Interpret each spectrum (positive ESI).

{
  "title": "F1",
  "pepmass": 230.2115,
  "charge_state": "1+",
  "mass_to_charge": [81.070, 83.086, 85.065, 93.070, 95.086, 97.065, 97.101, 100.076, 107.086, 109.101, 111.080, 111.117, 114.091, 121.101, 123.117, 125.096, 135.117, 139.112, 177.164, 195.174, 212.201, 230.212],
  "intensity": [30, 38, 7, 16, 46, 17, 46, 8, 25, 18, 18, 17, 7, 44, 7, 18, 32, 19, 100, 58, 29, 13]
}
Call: Ion formula C13H28NO2+; adduct and structure open. Likely class: Fatty Acyls. tR 7.5 min.
Peak assignments: 81.070 = C6H9+; 83.086 = C6H11+; 85.065 = C5H9O+; 93.070 = C7H9+; 95.086 = C7H11+; 97.065 = C6H9O+; 97.101 = C7H13+; 100.076 = C5H10NO+; 107.086 = C8H11+; 109.101 = C8H13+; 111.080 = C7H11O+; 111.117 = C8H15+; 114.091 = C6H12NO+; 121.101 = C9H13+; 123.117 = C9H15+; 125.096 = C8H13O+; 135.117 = C10H15+ (loss of C3H13NO2); 177.164 = C13H21+ (loss of 2 H2O + NH3); 195.174 = C13H23O+ (loss of H2O + NH3); 212.201 = C13H26NO+ (loss of H2O); 230.212 = C13H28NO2+ (precursor)

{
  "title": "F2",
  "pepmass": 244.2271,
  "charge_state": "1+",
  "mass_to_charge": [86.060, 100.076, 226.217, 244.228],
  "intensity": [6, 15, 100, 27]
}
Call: C14H30NO2+; most likely C14H29NO2 as [M+H]+. No structure assigned. tR 7.5 min.
Peak assignments: 86.060 = C4H8NO+; 100.076 = C5H10NO+; 226.217 = C14H28NO+ (loss of H2O); 244.228 = C14H30NO2+ (precursor)

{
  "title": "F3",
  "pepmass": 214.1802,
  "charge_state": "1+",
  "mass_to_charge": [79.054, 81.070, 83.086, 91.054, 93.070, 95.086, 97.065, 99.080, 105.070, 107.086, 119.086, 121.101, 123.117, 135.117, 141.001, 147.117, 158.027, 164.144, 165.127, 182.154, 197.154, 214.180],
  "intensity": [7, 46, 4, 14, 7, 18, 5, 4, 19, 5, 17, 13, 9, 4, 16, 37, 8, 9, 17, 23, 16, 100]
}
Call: Ion formula C12H24NO2+; adduct and structure open. tR 7.6 min.
Peak assignments: 79.054 = C6H7+; 81.070 = C6H9+; 83.086 = C6H11+; 91.054 = C7H7+; 93.070 = C7H9+; 95.086 = C7H11+; 97.065 = C6H9O+; 99.080 = C6H11O+; 105.070 = C8H9+; 107.086 = C8H11+; 119.086 = C9H11+ (loss of C3H13NO2); 121.101 = C9H13+ (loss of C3H11NO2); 123.117 = C9H15+ (loss of C3H9NO2); 135.117 = C10H15+ (loss of C2H9NO2); 147.117 = C11H15+ (loss of CH9NO2); 164.144 = C11H18N+ (loss of CH6O2); 165.127 = C11H17O+ (loss of CH7NO); 182.154 = C11H20NO+ (loss of CH4O); 197.154 = C12H21O2+ (loss of NH3); 214.180 = C12H24NO2+ (precursor)

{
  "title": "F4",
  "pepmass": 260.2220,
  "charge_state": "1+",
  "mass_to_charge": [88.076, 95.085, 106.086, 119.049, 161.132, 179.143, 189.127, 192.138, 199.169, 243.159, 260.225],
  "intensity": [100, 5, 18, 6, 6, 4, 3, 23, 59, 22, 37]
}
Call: C14H30NO3+; most likely C14H29NO3 as [M+H]+. No structure assigned. Likely class: Fatty Acyls. tR 7.8 min.
Peak assignments: 88.076 = C4H10NO+; 95.085 = C7H11+; 106.086 = C4H12NO2+; 161.132 = C12H17+ (loss of C2H13NO3); 179.143 = C12H19O+ (loss of C2H11NO2); 199.169 = C12H23O2+ (loss of C2H7NO); 260.225 = C14H30NO3+ (precursor)
Structure candidates for C14H29NO3 [M+H]+, most likely first: N,N-bis(2-hydroxyethyl)decanamide, CCCCCCCCCC(=O)N(CCO)CCO (0.37); 2-(2-hydroxyethylamino)ethyl decanoate, CCCCCCCCCC(=O)OCCNCCO (0.08); something else (0.55)

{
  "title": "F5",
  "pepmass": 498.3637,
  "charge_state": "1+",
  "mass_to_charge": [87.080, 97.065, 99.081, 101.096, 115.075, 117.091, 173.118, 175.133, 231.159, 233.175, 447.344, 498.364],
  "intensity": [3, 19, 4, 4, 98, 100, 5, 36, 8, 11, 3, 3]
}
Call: C24H52NO9+; most likely C24H48O9 as [M+NH4]+. No structure assigned. tR 8.0 min.
Peak assignments: 97.065 = C6H9O+; 115.075 = C6H11O2+; 117.091 = C6H13O2+; 173.118 = C9H17O3+; 175.133 = C9H19O3+; 231.159 = C12H23O4+; 233.175 = C12H25O4+; 498.364 = C24H52NO9+ (precursor)

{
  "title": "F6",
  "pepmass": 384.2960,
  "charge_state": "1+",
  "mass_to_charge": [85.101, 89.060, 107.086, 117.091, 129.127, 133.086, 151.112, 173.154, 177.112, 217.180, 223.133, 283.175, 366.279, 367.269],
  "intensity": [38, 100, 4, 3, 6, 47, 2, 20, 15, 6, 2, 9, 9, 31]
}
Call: C18H42NO7+; most likely C18H38O7 as [M+NH4]+. No structure assigned. Likely class: Organooxygen compounds. tR 8.0 min.
Peak assignments: 85.101 = C6H13+; 89.060 = C4H9O2+; 129.127 = C8H17O+; 133.086 = C6H13O3+; 173.154 = C10H21O2+; 177.112 = C8H17O4+; 283.175 = C12H27O7+; 367.269 = C18H39O7+ (loss of NH3)
Structure candidates for C18H38O7 [M+NH4]+, most likely first: CCCCCCOCCOCCOCCOCCOCCOCCO (0.16); CCC(C)CCOCCOCCOCCOCCOCCOCCO (0.10); CC(C)CCCOCCOCCOCCOCCOCCOCCO (in silico) (0.04); something else (0.70)

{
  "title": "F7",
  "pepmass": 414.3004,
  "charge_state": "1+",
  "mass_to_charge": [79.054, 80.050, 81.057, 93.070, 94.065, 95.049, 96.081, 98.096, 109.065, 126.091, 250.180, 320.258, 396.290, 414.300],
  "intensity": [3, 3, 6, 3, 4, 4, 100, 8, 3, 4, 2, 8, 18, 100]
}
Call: Ion formula C26H40NO3+; adduct and structure open. tR 8.0 min.
Peak assignments: 95.049 = C6H7O+; 96.081 = C6H10N+; 98.096 = C6H12N+; 320.258 = C20H34NO2+ (loss of C6H6O); 396.290 = C26H38NO2+ (loss of H2O); 414.300 = C26H40NO3+ (precursor)

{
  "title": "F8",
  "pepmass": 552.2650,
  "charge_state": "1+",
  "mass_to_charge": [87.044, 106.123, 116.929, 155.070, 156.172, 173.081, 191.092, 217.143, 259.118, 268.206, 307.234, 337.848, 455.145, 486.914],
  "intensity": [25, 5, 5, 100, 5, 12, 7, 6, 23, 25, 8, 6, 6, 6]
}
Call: Ion formula C24H42NO13+; adduct and structure open. Likely class: Carboxylic acids and derivatives. tR 8.1 min.
Peak assignments: 87.044 = C4H7O2+; 155.070 = C8H11O3+; 173.081 = C8H13O4+; 191.092 = C8H15O5+; 217.143 = C11H21O4+; 259.118 = C12H19O6+; 268.206 = C19H26N+

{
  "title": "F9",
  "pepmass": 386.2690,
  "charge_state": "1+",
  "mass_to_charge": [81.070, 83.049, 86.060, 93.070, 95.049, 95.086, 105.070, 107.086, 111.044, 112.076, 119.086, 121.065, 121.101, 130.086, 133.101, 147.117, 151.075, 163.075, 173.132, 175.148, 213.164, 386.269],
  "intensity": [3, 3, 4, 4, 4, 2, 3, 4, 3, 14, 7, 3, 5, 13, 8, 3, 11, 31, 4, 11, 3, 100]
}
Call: C24H36NO3+; most likely C24H35NO3 as [M+H]+. No structure assigned. tR 8.2 min.
Peak assignments: 81.070 = C6H9+; 83.049 = C5H7O+; 86.060 = C4H8NO+; 93.070 = C7H9+; 95.049 = C6H7O+; 95.086 = C7H11+; 105.070 = C8H9+; 107.086 = C8H11+; 111.044 = C6H7O2+; 112.076 = C6H10NO+; 119.086 = C9H11+; 121.065 = C8H9O+; 121.101 = C9H13+; 130.086 = C6H12NO2+; 133.101 = C10H13+; 147.117 = C11H15+; 151.075 = C9H11O2+; 163.075 = C10H11O2+; 173.132 = C13H17+; 175.148 = C13H19+; 213.164 = C16H21+; 386.269 = C24H36NO3+ (precursor)

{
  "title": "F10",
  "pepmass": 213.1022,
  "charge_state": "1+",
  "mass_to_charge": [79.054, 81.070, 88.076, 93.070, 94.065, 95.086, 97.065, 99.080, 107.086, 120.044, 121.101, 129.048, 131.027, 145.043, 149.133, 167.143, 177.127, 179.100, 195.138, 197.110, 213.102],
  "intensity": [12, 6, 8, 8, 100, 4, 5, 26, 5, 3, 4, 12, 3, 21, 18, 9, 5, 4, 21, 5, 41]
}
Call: Best structure, with high confidence: 1,3-Diphenylurea, O=C(Nc1ccccc1)Nc1ccccc1 (C13H12N2O, [M+H]+). Likely class: Benzene and substituted derivatives. tR 8.3 min.
Peak assignments: 79.054 = C6H7+; 81.070 = C6H9+; 93.070 = C7H9+; 94.065 = C6H8N+; 97.065 = C6H9O+; 213.102 = C13H13N2O+ (precursor)
Structure candidates for C13H12N2O [M+H]+, most likely first: 1,3-Diphenylurea, O=C(Nc1ccccc1)Nc1ccccc1 (0.95); something else (0.05)

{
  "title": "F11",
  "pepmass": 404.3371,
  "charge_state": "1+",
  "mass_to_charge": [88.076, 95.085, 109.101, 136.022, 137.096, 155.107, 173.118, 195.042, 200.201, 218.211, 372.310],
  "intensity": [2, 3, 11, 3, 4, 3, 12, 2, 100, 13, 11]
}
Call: Ion formula probably C22H46NO5+. tR 8.3 min.
Peak assignments: 109.101 = C8H13+; 173.118 = C9H17O3+; 200.201 = C12H26NO+; 218.211 = C12H28NO2+; 372.310 = C21H42NO4+ (loss of CH4O)

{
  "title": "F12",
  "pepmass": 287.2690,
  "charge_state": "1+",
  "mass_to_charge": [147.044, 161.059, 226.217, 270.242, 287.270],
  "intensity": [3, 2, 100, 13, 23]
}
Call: C16H35N2O2+; most likely C16H34N2O2 as [M+H]+. No structure assigned. tR 8.3 min.
Peak assignments: 226.217 = C14H28NO+ (loss of C2H7NO); 270.242 = C16H32NO2+ (loss of NH3); 287.270 = C16H35N2O2+ (precursor)
Structure candidates for C16H34N2O2 [M+H]+, most likely first: N-[2-(2-hydroxyethylamino)ethyl]dodecanamide, CCCCCCCCCCCC(=O)NCCNCCO (0.47); N-(2-aminoethyl)-N-(2-hydroxyethyl)dodecanamide, CCCCCCCCCCCC(=O)N(CCN)CCO (0.05); something else (0.48)

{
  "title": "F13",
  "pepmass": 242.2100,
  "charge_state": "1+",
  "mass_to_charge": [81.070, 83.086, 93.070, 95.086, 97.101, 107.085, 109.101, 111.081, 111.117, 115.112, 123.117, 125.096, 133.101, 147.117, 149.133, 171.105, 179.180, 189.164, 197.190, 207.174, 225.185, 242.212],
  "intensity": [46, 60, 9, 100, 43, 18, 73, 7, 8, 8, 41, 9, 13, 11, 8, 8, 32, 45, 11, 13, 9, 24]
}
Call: Ion formula C14H28NO2+; adduct and structure open. tR 8.4 min.
Peak assignments: 81.070 = C6H9+; 83.086 = C6H11+; 93.070 = C7H9+; 95.086 = C7H11+; 97.101 = C7H13+; 107.085 = C8H11+; 109.101 = C8H13+; 111.081 = C7H11O+; 111.117 = C8H15+; 115.112 = C7H15O+; 123.117 = C9H15+; 125.096 = C8H13O+; 133.101 = C10H13+; 147.117 = C11H15+ (loss of C3H13NO2); 149.133 = C11H17+ (loss of C3H11NO2); 179.180 = C13H23+ (loss of CH5NO2); 189.164 = C14H21+ (loss of 2 H2O + NH3); 197.190 = C13H25O+ (loss of CH3NO); 207.174 = C14H23O+ (loss of H2O + NH3); 225.185 = C14H25O2+ (loss of NH3); 242.212 = C14H28NO2+ (precursor)

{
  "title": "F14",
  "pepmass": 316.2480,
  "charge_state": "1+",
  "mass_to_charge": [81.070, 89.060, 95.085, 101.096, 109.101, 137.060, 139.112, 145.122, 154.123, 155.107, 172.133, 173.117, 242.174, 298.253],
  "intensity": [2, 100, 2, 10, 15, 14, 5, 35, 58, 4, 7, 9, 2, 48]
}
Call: Ion formula C17H34NO4+; adduct and structure open. tR 8.5 min.
Peak assignments: 101.096 = C6H13O+; 109.101 = C8H13+; 137.060 = C8H9O2+; 139.112 = C9H15O+; 145.122 = C8H17O2+; 154.123 = C9H16NO+; 155.107 = C9H15O2+; 172.133 = C9H18NO2+; 173.117 = C9H17O3+

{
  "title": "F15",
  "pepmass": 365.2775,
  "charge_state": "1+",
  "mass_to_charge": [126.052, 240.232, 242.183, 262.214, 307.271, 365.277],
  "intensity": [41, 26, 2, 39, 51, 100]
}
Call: [M+Na]+ of C19H38N2O3: Lauramidopropyl betaine, CCCCCCCCCCCC(=O)NCCC[N+](C)(C)CC(=O)[O-], or an isomer much like it. Likely class: Carboxylic acids and derivatives. tR 8.5 min.
Peak assignments: 126.052 = C4H9NNaO2+; 240.232 = C15H30NO+; 262.214 = C15H29NNaO+; 307.271 = C17H36N2NaO+ (loss of C2H2O2); 365.277 = C19H38N2NaO3+ (precursor)
Structure candidates for C19H38N2O3 [M+Na]+, most likely first: Lauramidopropyl betaine, CCCCCCCCCCCC(=O)NCCC[N+](C)(C)CC(=O)[O-] (0.94); something else (0.06)

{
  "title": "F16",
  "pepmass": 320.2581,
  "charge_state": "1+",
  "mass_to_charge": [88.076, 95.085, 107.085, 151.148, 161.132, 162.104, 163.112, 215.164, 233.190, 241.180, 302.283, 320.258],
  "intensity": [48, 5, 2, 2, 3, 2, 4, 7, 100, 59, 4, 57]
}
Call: C20H34NO2+; most likely C20H33NO2 as [M+H]+. No structure assigned. Likely class: Benzene and substituted derivatives. tR 8.6 min.
Peak assignments: 88.076 = C4H10NO+; 95.085 = C7H11+; 233.190 = C16H25O+ (loss of C4H9NO); 320.258 = C20H34NO2+ (precursor)
Structure candidates for C20H33NO2 [M+H]+, most likely first: Cc1cc(C(C)(C)CC(C)(C)C)cc(CN2CCOCC2)c1O (0.12); something else (0.88)

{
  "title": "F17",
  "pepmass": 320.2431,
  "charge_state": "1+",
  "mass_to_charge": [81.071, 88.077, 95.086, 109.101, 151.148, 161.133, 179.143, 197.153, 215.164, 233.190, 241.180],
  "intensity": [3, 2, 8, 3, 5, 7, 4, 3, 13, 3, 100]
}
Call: C16H34NO5+; most likely C16H30O5 as [M+NH4]+. No structure assigned. tR 8.7 min.
Peak assignments: 95.086 = C7H11+; 151.148 = C11H19+; 161.133 = C12H17+; 215.164 = C12H23O3+; 241.180 = C14H25O3+ (loss of C2H9NO2)

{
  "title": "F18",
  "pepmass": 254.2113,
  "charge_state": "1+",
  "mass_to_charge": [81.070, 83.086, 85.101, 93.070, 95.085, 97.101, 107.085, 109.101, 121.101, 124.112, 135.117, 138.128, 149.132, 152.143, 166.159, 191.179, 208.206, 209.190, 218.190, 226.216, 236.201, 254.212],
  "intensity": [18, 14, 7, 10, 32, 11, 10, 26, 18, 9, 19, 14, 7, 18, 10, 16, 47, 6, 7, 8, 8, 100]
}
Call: Ion formula C15H28NO2+; adduct and structure open. tR 8.8 min.
Peak assignments: 81.070 = C6H9+; 83.086 = C6H11+; 85.101 = C6H13+; 93.070 = C7H9+; 95.085 = C7H11+; 97.101 = C7H13+; 107.085 = C8H11+; 109.101 = C8H13+; 121.101 = C9H13+; 124.112 = C8H14N+; 135.117 = C10H15+; 138.128 = C9H16N+; 149.132 = C11H17+; 152.143 = C10H18N+; 166.159 = C11H20N+ (loss of C4H8O2); 191.179 = C14H23+ (loss of CH5NO2); 208.206 = C14H26N+ (loss of CH2O2); 209.190 = C14H25O+ (loss of CH3NO); 218.190 = C15H24N+ (loss of 2 H2O); 226.216 = C14H28NO+ (loss of CO); 236.201 = C15H26NO+ (loss of H2O); 254.212 = C15H28NO2+ (precursor)

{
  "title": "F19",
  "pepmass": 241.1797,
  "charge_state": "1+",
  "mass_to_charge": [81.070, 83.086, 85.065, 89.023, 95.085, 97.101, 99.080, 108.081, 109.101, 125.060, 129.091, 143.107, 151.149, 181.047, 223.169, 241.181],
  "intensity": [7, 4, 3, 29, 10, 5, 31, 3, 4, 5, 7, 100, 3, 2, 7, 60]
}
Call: Ion formula C14H25O3+; adduct and structure open. tR 8.8 min.
Peak assignments: 81.070 = C6H9+; 89.023 = C3H5O3+; 95.085 = C7H11+; 97.101 = C7H13+; 99.080 = C6H11O+; 109.101 = C8H13+; 125.060 = C7H9O2+; 129.091 = C7H13O2+; 143.107 = C8H15O2+ (loss of C6H10O); 223.169 = C14H23O2+ (loss of H2O); 241.181 = C14H25O3+ (precursor)

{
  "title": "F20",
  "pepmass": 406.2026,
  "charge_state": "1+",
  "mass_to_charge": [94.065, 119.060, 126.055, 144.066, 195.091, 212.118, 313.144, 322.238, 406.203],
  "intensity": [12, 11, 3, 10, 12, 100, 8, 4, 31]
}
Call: Ion formula C26H24N5+; adduct and structure open. Likely class: Benzene and substituted derivatives. tR 8.9 min.
Peak assignments: 94.065 = C6H8N+; 119.060 = C7H7N2+; 195.091 = C13H11N2+; 212.118 = C13H14N3+; 313.144 = C20H17N4+ (loss of C6H7N); 406.203 = C26H24N5+ (precursor)

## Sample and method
Source given for the study: environmental samples
Instrument: Q Exactive
Extract: solid-phase extraction (PPL)
Material: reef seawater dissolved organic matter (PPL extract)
Setting: coral reef, Moorea
Study: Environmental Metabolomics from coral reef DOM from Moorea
